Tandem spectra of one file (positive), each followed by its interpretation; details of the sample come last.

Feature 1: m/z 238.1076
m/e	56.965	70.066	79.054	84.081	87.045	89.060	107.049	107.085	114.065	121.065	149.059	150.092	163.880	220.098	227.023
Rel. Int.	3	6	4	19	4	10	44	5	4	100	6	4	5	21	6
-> C12H16NO4+; most likely C12H15NO4 as [M+H]+. No structure assigned. Retention 113 s.
Possible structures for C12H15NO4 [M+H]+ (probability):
13% 2-[3-(2-hydroxyphenyl)propanoylamino]propanoic acid, CC(NC(=O)CCc1ccccc1O)C(=O)O
9% 2-[3-(4-hydroxyphenyl)propanoylamino]propanoic acid, CC(NC(=O)CCc1ccc(O)cc1)C(=O)O
78% none of these
Assigned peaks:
220.098: C12H14NO3+ (loss of H2O)
150.092: C9H12NO+ (loss of C3H4O3)
121.065: C8H9O+
107.085: C8H11+
107.049: C7H7O+
89.060: C4H9O2+
87.045: C4H7O2+
84.081: C5H10N+
70.066: C4H8N+

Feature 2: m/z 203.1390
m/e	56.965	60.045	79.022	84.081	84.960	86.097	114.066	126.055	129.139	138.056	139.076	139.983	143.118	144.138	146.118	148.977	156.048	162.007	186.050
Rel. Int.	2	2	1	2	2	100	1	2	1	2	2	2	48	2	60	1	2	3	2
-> Ion formula C9H19N2O3+; adduct and structure open. Class: Carboxylic acids and derivatives. Retention 112 s.
Assigned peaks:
146.118: C7H16NO2+ (loss of C2H3NO)
143.118: C7H15N2O+ (loss of C2H4O2)
86.097: C5H12N+

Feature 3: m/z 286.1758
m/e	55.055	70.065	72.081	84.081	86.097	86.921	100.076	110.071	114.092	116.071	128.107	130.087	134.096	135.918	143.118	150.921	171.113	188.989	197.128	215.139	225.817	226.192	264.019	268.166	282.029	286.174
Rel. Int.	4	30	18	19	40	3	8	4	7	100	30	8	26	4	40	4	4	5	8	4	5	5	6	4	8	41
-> C13H24N3O4+; most likely C13H23N3O4 as [M+H]+. No structure assigned. Class: Carboxylic acids and derivatives. Retention 114 s.
Possible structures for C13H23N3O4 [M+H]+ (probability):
33% Gly-Ile-Pro, CCC(C)C(NC(=O)CN)C(=O)N1CCCC1C(=O)O
4% CC(C)CC(N)C(=O)NCC(=O)N1CCCC1C(=O)O
4% Gly-Leu-Pro, CC(C)CC(NC(=O)CN)C(=O)N1CCCC1C(=O)O
59% none of these
Assigned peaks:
286.174: precursor
268.166: C13H22N3O3+ (loss of H2O)
215.139: C10H19N2O3+ (loss of C3H5NO)
197.128: C10H17N2O2+ (loss of C3H7NO2)
171.113: C8H15N2O2+
143.118: C7H15N2O+
134.096: C9H12N+
130.087: C6H12NO2+
128.107: C7H14NO+
116.071: C5H10NO2+
114.092: C6H12NO+
110.071: C5H8N3+
100.076: C5H10NO+
86.097: C5H12N+
84.081: C5H10N+
72.081: C4H10N+
70.065: C4H8N+
55.055: C4H7+
